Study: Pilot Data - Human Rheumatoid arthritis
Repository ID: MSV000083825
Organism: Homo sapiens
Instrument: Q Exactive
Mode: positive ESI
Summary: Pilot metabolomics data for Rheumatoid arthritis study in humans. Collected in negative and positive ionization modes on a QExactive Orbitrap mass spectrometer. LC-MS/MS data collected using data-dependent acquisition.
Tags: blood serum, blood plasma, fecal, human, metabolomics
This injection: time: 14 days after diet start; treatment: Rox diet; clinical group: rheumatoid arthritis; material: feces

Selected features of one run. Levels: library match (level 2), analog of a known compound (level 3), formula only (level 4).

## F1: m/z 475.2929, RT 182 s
70.0654 / 73 <C4H8N+>
72.0810 / 12 <C4H10N+>
120.0807 / 22 <C8H10N+>
219.1490 / 10 <C13H19N2O+>
229.1547 / 100 <C11H21N2O3+>
ID: Composition C25H39N4O5+; not identified further. Class: Polypeptides. Confidence 1.00.

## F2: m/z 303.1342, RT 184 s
124.0756 / 21 <C7H10NO+>
138.0912 / 3
180.1018 / 100 <C10H14NO2+>
257.1282 / 21 <C15H17N2O2+ (CH2O2 lost)>
285.1239 / 6 <C16H17N2O3+ (H2O lost)>
303.1329 / 4 <C16H19N2O4+ (precursor)>
ID: C16H19N2O4+; most likely C16H18N2O4 as [M+H]+. No structure assigned. Confidence 0.91.
Candidates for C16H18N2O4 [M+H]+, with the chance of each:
- C=CC1=C(C)C(=CC2=C(C)C(CCC(=O)O)C(=O)N2)NC1=O: 17%
- not listed: 83%

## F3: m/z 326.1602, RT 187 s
86.0966 / 5 <C5H12N+>
97.0282 / 6 <C5H5O2+>
111.0441 / 25 <C6H7O2+>
138.1273 / 7 <C9H16N+>
154.1226 / 22 <C9H16NO+>
166.1226 / 100 <C10H16NO+>
250.1429 / 6 <C14H20NO3+ (C2H4O3 lost)>
290.2110 / 6
307.1092 / 3
308.1166 / 5
308.1492 / 35 <C16H22NO5+ (H2O lost)>
326.1600 / 11 <C16H24NO6+ (precursor)>
ID: Formula only (level 4): C16H23NO6, [M+H]+.

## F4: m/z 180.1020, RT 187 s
56.9652 / 7
97.9909 / 2
110.0965 / 2 <C7H12N+ (C3H2O2 lost)>
116.0014 / 2
120.0806 / 12 <C8H10N+ (C2H4O2 lost)>
121.0883 / 7 <C8H11N+•>
136.1124 / 2 <C9H14N+ (CO2 lost)>
138.0914 / 13 <C8H12NO+ (C2H2O lost)>
155.9744 / 2
156.9747 / 2
162.0917 / 5 <C10H12NO+ (H2O lost)>
174.9844 / 2
175.0277 / 6
180.1018 / 100 <C10H14NO2+ (precursor)>
ID: Composition C10H14NO2+; not identified further. Confidence 0.99.

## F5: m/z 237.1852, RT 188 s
67.0546 / 8 <C5H7+>
81.0700 / 24 <C6H9+>
83.0855 / 11 <C6H11+>
95.0855 / 100 <C7H11+>
97.1012 / 8 <C7H13+>
107.0855 / 9 <C8H11+>
109.1012 / 58 <C8H13+>
121.1012 / 39 <C9H13+>
123.1167 / 31 <C9H15+>
135.1171 / 12 <C10H15+>
137.1327 / 16 <C10H17+>
177.1636 / 20 <C13H21+ (C2H4O2 lost)>
219.1742 / 12 <C15H23O+ (H2O lost)>
237.1847 / 67 <C15H25O2+ (precursor)>
ID: Composition C15H25O2+; not identified further. Confidence 1.00.

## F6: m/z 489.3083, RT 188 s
70.0654 / 71 <C4H8N+>
86.0965 / 16 <C5H12N+>
120.0808 / 21 <C8H10N+>
229.1547 / 100 <C11H21N2O3+>
233.1646 / 11 <C14H21N2O+>
263.1406 / 8
ID: Composition C26H41N4O5+; not identified further. Class: Polypeptides. Confidence 0.91.

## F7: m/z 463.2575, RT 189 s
70.0656 / 7 <C4H8N+>
72.0809 / 7 <C4H10N+>
86.0966 / 100 <C5H12N+>
116.0707 / 27 <C5H10NO2+>
120.0809 / 20 <C8H10N+>
157.1336 / 17 <C8H17N2O+>
166.0859 / 5 <C9H12NO2+>
185.1283 / 15 <C9H17N2O2+>
207.1128 / 54 <C11H15N2O2+>
235.1078 / 52 <C12H15N2O3+>
252.8446 / 6
279.1721 / 9
348.1937 / 8
453.4260 / 6
ID: C23H35N4O6+; most likely C23H34N4O6 as [M+H]+. No structure assigned. Class: Polypeptides. Confidence 0.96.
Candidates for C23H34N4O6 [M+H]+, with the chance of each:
- CCC(C)C(NC(=O)C(Cc1ccccc1)NC(=O)C(N)CO)C(=O)N1CCCC1C(=O)O (in silico): 7%
- CC(C)CC(NC(=O)C(Cc1ccccc1)NC(=O)C(N)CO)C(=O)N1CCCC1C(=O)O (in silico): 7%
- not listed: 86%

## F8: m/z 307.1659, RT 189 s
97.0647 / 23 <C6H9O+>
108.0445 / 13 <C6H6NO+>
122.0601 / 47 <C7H8NO+>
138.0914 / 32 <C8H12NO+>
140.1068 / 22 <C8H14NO+>
150.0549 / 71 <C8H8NO2+>
164.0705 / 29 <C9H10NO2+>
174.0908 / 15 <C11H12NO+>
230.1180 / 35 <C14H16NO2+ (C2H7NO2 lost)>
244.1333 / 30 <C15H18NO2+ (CH5NO2 lost)>
247.1305 / 64
272.1283 / 99 <C16H18NO3+ (H2O + NH3 lost)>
289.1548 / 100 <C16H21N2O3+ (H2O lost)>
290.1397 / 39 <C16H20NO4+ (NH3 lost)>
ID: Composition C16H23N2O4+; not identified further. Confidence 0.98.

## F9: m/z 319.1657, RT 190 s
120.0808 / 3
124.0759 / 6 <C7H10NO+>
126.0916 / 5 <C7H12NO+>
148.0756 / 87 <C9H10NO+>
149.0836 / 4
166.0863 / 100 <C9H12NO2+>
194.0812 / 58 <C10H12NO3+>
231.1492 / 5 <C14H19N2O+ (C3H4O3 lost)>
259.1439 / 4 <C15H19N2O2+ (C2H4O2 lost)>
273.1597 / 30 <C16H21N2O2+ (CH2O2 lost)>
291.1702 / 6 <C16H23N2O3+ (CO lost)>
301.1549 / 18 <C17H21N2O3+ (H2O lost)>
319.1679 / 4 <C17H23N2O4+ (precursor)>
ID: C17H23N2O4+; most likely C17H22N2O4 as [M+H]+. No structure assigned. Confidence 0.95.

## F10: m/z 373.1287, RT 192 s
253.0859 / 4 <C16H13O3+>
271.0965 / 13 <C16H15O4+>
281.0808 / 18 <C17H13O4+ (C3H8O3 lost)>
283.0968 / 3
285.1121 / 3
298.0840 / 4
313.1071 / 79 <C18H17O5+ (C2H4O2 lost)>
355.1178 / 100 <C20H19O6+ (H2O lost)>
373.1279 / 4 <C20H21O7+ (precursor)>
ID: Composition C20H21O7+; not identified further. Confidence 0.98.

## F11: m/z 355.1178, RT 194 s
253.0850 / 4 <C16H13O3+>
271.0965 / 21 <C16H15O4+ (C4H4O2 lost)>
277.0866 / 4 <C18H13O3+ (C2H6O3 lost)>
281.0808 / 16 <C17H13O4+ (C3H6O2 lost)>
283.0965 / 3 <C17H15O4+ (C3H4O2 lost)>
285.1119 / 4 <C17H17O4+ (C3H2O2 lost)>
295.0943 / 3
298.0831 / 3
309.1102 / 7
313.1070 / 73 <C18H17O5+ (C2H2O lost)>
355.1176 / 100 <C20H19O6+ (precursor)>
ID: Composition C20H19O6+; not identified further. Confidence 1.00.

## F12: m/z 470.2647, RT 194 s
55.0548 / 6 <C4H7+>
83.0857 / 15 <C6H11+>
86.0965 / 9 <C5H12N+>
110.0710 / 7 <C5H8N3+>
126.0915 / 16 <C7H12NO+>
156.0769 / 6 <C6H10N3O2+>
166.0863 / 29 <C9H12NO2+>
180.1020 / 9 <C10H14NO2+>
301.1551 / 12 <C17H21N2O3+>
344.1761 / 5
345.1437 / 17 <C18H21N2O5+>
345.1811 / 100 <C19H25N2O4+>
447.0968 / 12
470.2642 / 91 <C26H36N3O5+ (precursor)>
ID: Composition C26H36N3O5+; not identified further. Possibly formed in the source. Confidence 0.91.

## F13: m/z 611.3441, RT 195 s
70.0654 / 8 <C4H8N+>
86.0966 / 9 <C5H12N+>
126.0918 / 9 <C7H12NO+>
180.1018 / 12 <C10H14NO2+>
194.0808 / 8 <C10H12NO3+>
245.1286 / 9 <C14H17N2O2+>
285.1608 / 7 <C17H21N2O2+>
301.1551 / 34 <C17H21N2O3+>
329.1504 / 9 <C18H21N2O4+>
343.1656 / 34 <C19H23N2O4+>
344.1731 / 100 <C19H24N2O4+•>
344.2126 / 8 <C23H26N3+>
468.2492 / 97 <C26H34N3O5+>
593.3358 / 34
ID: C33H47N4O7+; most likely C33H46N4O7 as [M+H]+. No structure assigned. Class: Tetrapyrroles and derivatives. Confidence 0.93.

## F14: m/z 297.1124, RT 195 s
107.0492 / 4 <C7H7O+>
123.0437 / 3 <C7H7O2+>
133.0647 / 100 <C9H9O+>
149.0594 / 6 <C9H9O2+>
165.0544 / 9 <C9H9O3+>
279.1023 / 9 <C18H15O3+ (H2O lost)>
297.1121 / 32 <C18H17O4+ (precursor)>
ID: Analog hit: Enterolactone | O=C1OCC(Cc2cccc(O)c2)C1Cc1cccc(O)c1 | [M+H-H2O]+ | delta +15.9949 | +O. (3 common, 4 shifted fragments) Ion formula C18H17O4+. Probably an extra oxygen (hydroxylated or oxidized form); the site is not known.

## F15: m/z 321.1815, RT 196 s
55.0548 / 7 <C4H7+>
83.0857 / 18 <C6H11+>
108.0807 / 52 <C7H10N+>
126.0913 / 40 <C7H12NO+>
136.0754 / 16 <C8H10NO+>
150.0914 / 76 <C9H12NO+>
168.1019 / 100 <C9H14NO2+>
178.0862 / 58 <C10H12NO2+>
196.0969 / 27 <C10H14NO3+>
233.1646 / 8 <C14H21N2O+ (C3H4O3 lost)>
275.1755 / 32 <C16H23N2O2+ (CH2O2 lost)>
293.1866 / 12 <C16H25N2O3+ (CO lost)>
303.1703 / 30 <C17H23N2O3+ (H2O lost)>
321.1833 / 9 <C17H25N2O4+ (precursor)>
ID: C17H25N2O4+; most likely C17H24N2O4 as [M+H]+. No structure assigned. Confidence 0.92.

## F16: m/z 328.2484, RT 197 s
123.0429 / 7
139.1122 / 11 <C9H15O+>
154.1227 / 43 <C9H16NO+>
155.9435 / 7
166.1221 / 10 <C10H16NO+>
213.0544 / 44
266.2114 / 100 <C16H28NO2+ (C2H6O2 lost)>
284.2227 / 70 <C16H30NO3+ (C2H4O lost)>
310.2398 / 13
319.7171 / 8
328.2492 / 67 <C18H34NO4+ (precursor)>
ID: Composition C18H34NO4+; not identified further. Confidence 0.95.

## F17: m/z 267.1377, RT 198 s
107.0491 / 100 <C7H7O+>
121.0647 / 9 <C8H9O+>
133.0647 / 29 <C9H9O+>
147.0804 / 19 <C10H11O+>
159.0805 / 14 <C11H11O+>
173.0962 / 7 <C12H13O+ (C6H6O lost)>
267.1382 / 29 <C18H19O2+ (precursor)>
ID: Composition C18H19O2+; not identified further. Confidence 1.00.

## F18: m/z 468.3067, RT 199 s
83.0857 / 3 <C6H11+>
95.0600 / 5 <C5H7N2+>
99.0803 / 3 <C6H11O+>
110.0713 / 51 <C5H8N3+>
112.0866 / 5 <C5H10N3+>
120.0805 / 2 <C8H10N+>
156.0768 / 33 <C6H10N3O2+>
168.1018 / 3 <C9H14NO2+>
194.1048 / 3
343.1664 / 3
344.1727 / 5
345.1456 / 9
422.3013 / 15 <C23H40N3O4+ (CH2O2 lost)>
468.3071 / 100 <C24H42N3O6+ (precursor)>
ID: C24H42N3O6+; most likely C24H41N3O6 as [M+H]+. No structure assigned. Class: Carboxylic acids and derivatives. Confidence 0.89.

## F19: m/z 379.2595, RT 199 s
107.0486 / 10 <C7H7O+>
133.0646 / 17 <C9H9O+>
138.1281 / 5 <C9H16N+>
154.1225 / 7 <C9H16NO+>
166.1227 / 56 <C10H16NO+>
180.1390 / 10 <C11H18NO+>
184.1332 / 100 <C10H18NO2+>
208.1328 / 18 <C12H18NO2+>
263.1083 / 3
281.1172 / 4
361.2463 / 4
379.2572 / 15 <C21H35N2O4+ (precursor)>
ID: Ion formula probably C21H35N2O4+. Confidence 0.69.

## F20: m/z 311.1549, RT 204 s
109.0448 / 100 <C7H6F+>
116.0494 / 17
166.0651 / 5 <C12H8N+>
221.0633 / 3
234.0713 / 10 <C16H9FN+ (C3H11NO lost)>
247.0790 / 4
262.1026 / 49 <C18H13FN+ (CH7NO lost)>
280.1134 / 4
293.1448 / 17 <C19H18FN2+ (H2O lost)>
311.1553 / 62 <C19H20FN2O+ (precursor)>
ID: Formula C19H19FN2O, ion [M+H]+. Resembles N-desmethyl-citalopram (CNCCCC1(c2ccc(F)cc2)OCc2cc(C#N)ccc21) but not peak for peak; possibly an isomer.

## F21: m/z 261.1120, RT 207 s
87.0443 / 4
105.0698 / 22 <C8H9+>
113.0596 / 4
121.0647 / 8 <C8H9O+>
131.0491 / 11 <C9H7O+>
131.0858 / 3
132.0571 / 12 <C9H8O+•>
145.0649 / 5 <C10H9O+>
149.0228 / 5 <C8H5O3+>
149.0596 / 100 <C9H9O2+>
169.0651 / 4 <C12H9O+ (C3H8O3 lost)>
243.1017 / 8 <C15H15O3+ (H2O lost)>
261.1108 / 8 <C15H17O4+ (precursor)>
ID: Composition C15H17O4+; not identified further. Class: Prenol lipids. Confidence 1.00.

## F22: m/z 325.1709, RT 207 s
58.0656 / 6 <C3H8N+ dimethyliminium>
109.0448 / 74 <C7H6F+ fluorobenzyl>
116.0494 / 11 <C8H6N+>
156.0809 / 3 <C11H10N+>
166.0651 / 5 <C12H8N+>
234.0714 / 8
247.0789 / 3
262.1026 / 34 <C18H13FN+ (C2H9NO lost)>
280.1129 / 4 <C18H15FNO+ (C2H7N lost)>
307.1606 / 4 <C20H20FN2+ (H2O lost)>
325.1710 / 100 <C20H22FN2O+ (precursor)>
ID: Citalopram, C20H21FN2O, [M+H]+, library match (level 2). SMILES CN(C)CCCC1(c2ccc(F)cc2)OCc2cc(C#N)ccc21 Regioisomers cannot be ruled out by MS2. (Benzenoids / Benzene and substituted derivatives)

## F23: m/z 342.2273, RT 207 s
154.1225 / 12 <C9H16NO+>
160.1638 / 5
180.1382 / 69 <C11H18NO+>
182.1175 / 99 <C10H16NO2+>
210.1126 / 100 <C11H16NO3+>
228.1233 / 46 <C11H18NO4+>
342.2280 / 93 <C18H32NO5+ (precursor)>
ID: Composition C18H32NO5+; not identified further. Class: Carboxylic acids and derivatives. Confidence 0.99.

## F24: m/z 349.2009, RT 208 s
93.0697 / 4
95.0856 / 4 <C7H11+>
121.1014 / 6 <C9H13+>
149.0965 / 5 <C10H13O+>
153.0916 / 4 <C9H13O2+>
161.0968 / 4 <C11H13O+>
215.1808 / 4
239.1796 / 17 <C18H23+>
247.1330 / 7 <C15H19O3+>
257.1898 / 51 <C18H25O+ (C2H4O4 lost)>
285.1849 / 44 <C19H25O2+ (CH2O2 + H2O lost)>
303.1954 / 100 <C19H27O3+ (CH2O2 lost)>
331.1906 / 19 <C20H27O4+ (H2O lost)>
349.2006 / 35 <C20H29O5+ (precursor)>
ID: C20H29O5+; most likely C20H28O5 as [M+H]+. No structure assigned. Confidence 0.95.
Candidates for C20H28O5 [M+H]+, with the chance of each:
- Gibberellin A53, C=C1CC23CC1(O)CCC2C1(C)CCCC(C)(C(=O)O)C1C3C(=O)O: 14%
- C=C1C(=O)OC23CCC4C(C)(C(=O)O)CCCC4(C)C2CCC1(O)C3: 9%
- not listed: 77%

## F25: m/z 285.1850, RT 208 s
81.0699 / 4 <C6H9+>
95.0855 / 4 <C7H11+>
131.0855 / 4 <C10H11+>
145.1010 / 4 <C11H13+>
155.0856 / 12 <C12H11+>
157.1013 / 5 <C12H13+>
159.1170 / 3 <C12H15+>
183.1160 / 6 <C14H15+>
211.1482 / 21 <C16H19+ (C3H6O2 lost)>
213.1638 / 5 <C16H21+ (C3H4O2 lost)>
239.1793 / 34 <C18H23+ (CH2O2 lost)>
257.1537 / 5 <C17H21O2+ (C2H4 lost)>
267.1743 / 5 <C19H23O+ (H2O lost)>
285.1849 / 100 <C19H25O2+ (precursor)>
ID: Composition C19H25O2+; not identified further. Confidence 1.00. Co-elutes with F24, which gives this ion as a fragment: possibly formed in the source.

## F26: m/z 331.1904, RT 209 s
90.9961 / 6
95.0858 / 9 <C7H11+>
109.1014 / 6 <C8H13+>
119.0858 / 7 <C9H11+>
131.0862 / 6 <C10H11+>
211.1482 / 7 <C16H19+>
239.1795 / 19 <C18H23+ (C2H4O4 lost)>
247.1323 / 11 <C15H19O3+ (C5H8O lost)>
257.1898 / 24 <C18H25O+ (C2H2O3 lost)>
267.1760 / 9
285.1848 / 100 <C19H25O2+ (CH2O2 lost)>
296.0612 / 7
303.1964 / 32 <C19H27O3+ (CO lost)>
331.1937 / 11 <C20H27O4+ (precursor)>
ID: Composition C20H27O4+; not identified further. Confidence 0.99.

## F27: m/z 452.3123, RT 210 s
83.0603 / 6 <C4H7N2+>
86.0966 / 4 <C5H12N+>
95.0605 / 5 <C5H7N2+>
110.0714 / 55 <C5H8N3+>
112.0867 / 7 <C5H10N3+>
123.0568 / 4
156.0768 / 31 <C6H10N3O2+>
406.3062 / 13 <C23H40N3O3+ (CH2O2 lost)>
452.3116 / 100 <C24H42N3O5+ (precursor)>
ID: C24H42N3O5+; most likely C24H41N3O5 as [M+H]+. No structure assigned. Class: Carboxylic acids and derivatives. Confidence 0.93.
Candidates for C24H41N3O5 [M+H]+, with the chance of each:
- O=C(O)CCCCCCCCCCCCCCCCC(=O)NC(Cc1cnc[nH]1)C(=O)O (in silico): 12%
- O=C(CCCCCCCC1OC1CCCCCCCCO)NC(Cc1cnc[nH]1)C(=O)O (in silico): 4%
- not listed: 84%

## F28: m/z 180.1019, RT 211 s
56.9652 / 5
64.9256 / 1
67.0547 / 1 <C5H7+>
97.9910 / 2
110.0966 / 2 <C7H12N+ (C3H2O2 lost)>
120.0807 / 11 <C8H10N+ (C2H4O2 lost)>
121.0885 / 5 <C8H11N+•>
136.1119 / 3 <C9H14N+ (CO2 lost)>
138.0915 / 14 <C8H12NO+ (C2H2O lost)>
142.0591 / 1
162.0914 / 4 <C10H12NO+ (H2O lost)>
180.1020 / 100 <C10H14NO2+ (precursor)>
ID: Composition C10H14NO2+; not identified further. Confidence 0.99.

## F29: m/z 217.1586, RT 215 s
67.0545 / 9 <C5H7+>
79.0544 / 12 <C6H7+>
81.0701 / 14 <C6H9+>
91.0543 / 13 <C7H7+>
93.0700 / 12 <C7H9+>
105.0700 / 13 <C8H9+>
107.0491 / 10 <C7H7O+>
117.0701 / 11 <C9H9+>
119.0855 / 13 <C9H11+ (C6H10O lost)>
129.0698 / 19 <C10H9+ (C5H12O lost)>
131.0856 / 15 <C10H11+ (C5H10O lost)>
157.1014 / 10 <C12H13+ (C3H8O lost)>
199.1481 / 18 <C15H19+ (H2O lost)>
217.1588 / 100 <C15H21O+ (precursor)>
ID: Level 4: C15H21O+.

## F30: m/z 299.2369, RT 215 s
93.0698 / 13 <C7H9+>
107.0492 / 8 <C7H7O+>
117.0699 / 12 <C9H9+>
121.1009 / 9 <C9H13+>
131.0852 / 10 <C10H11+>
145.1011 / 17 <C11H13+>
147.1172 / 9 <C11H15+>
185.1328 / 14 <C14H17+>
197.1317 / 9 <C15H17+>
201.1277 / 10 <C14H17O+ (C7H14 lost)>
211.1487 / 8 <C16H19+ (C5H12O lost)>
271.1449 / 14
281.2277 / 13
299.2377 / 100 <C21H31O+ (precursor)>
ID: Composition C21H31O+; not identified further. Confidence 0.99.

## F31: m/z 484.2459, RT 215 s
59.9031 / 5
69.0209 / 6
86.0963 / 6 <C5H12N+>
88.9104 / 7
126.0912 / 10 <C7H12NO+>
180.1018 / 10 <C10H14NO2+>
271.1447 / 9 <C16H19N2O2+>
331.1650 / 24 <C18H23N2O4+>
357.3541 / 6
359.1600 / 100 <C19H23N2O5+>
ID: Composition C26H34N3O6+; not identified further. Class: Tetrapyrroles and derivatives. Confidence 0.98.

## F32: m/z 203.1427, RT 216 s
67.0545 / 25 <C5H7+>
79.0544 / 23 <C6H7+>
91.0543 / 24 <C7H7+>
93.0699 / 19 <C7H9+>
95.0855 / 17 <C7H11+>
105.0699 / 28 <C8H9+ (C6H10O lost)>
107.0492 / 44 <C7H7O+ (C7H12 lost)>
117.0699 / 17 <C9H9+ (C5H10O lost)>
119.0856 / 21 <C9H11+ (C5H8O lost)>
121.0646 / 18 <C8H9O+ (C6H10 lost)>
129.0699 / 27 <C10H9+ (C4H10O lost)>
143.0857 / 33 <C11H11+ (C3H8O lost)>
185.1324 / 32 <C14H17+ (H2O lost)>
203.1431 / 100 <C14H19O+ (precursor)>
ID: Composition C14H19O+; not identified further. Confidence 1.00.

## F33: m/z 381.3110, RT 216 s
72.0811 / 100 <C4H10N+>
81.0700 / 7 <C6H9+>
89.1074 / 75 <C4H13N2+>
95.0859 / 7 <C7H11+>
98.0601 / 11 <C5H8NO+>
119.0853 / 6 <C9H11+>
124.0756 / 6 <C7H10NO+>
159.1178 / 6 <C12H15+>
229.1952 / 12
257.1894 / 7
308.1562 / 6
346.2741 / 19 <C22H36NO2+ (H2O + NH3 lost)>
363.3000 / 46 <C22H39N2O2+ (H2O lost)>
381.3143 / 25 <C22H41N2O3+ (precursor)>
ID: C22H41N2O3+; most likely C22H40N2O3 as [M+H]+. No structure assigned. Confidence 0.81.
Candidates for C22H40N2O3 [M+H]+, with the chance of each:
- CCCCCC(O)C=CC1CCC(=O)C1CCCCC(=O)NCCCCN (in silico): 11%
- not listed: 89%
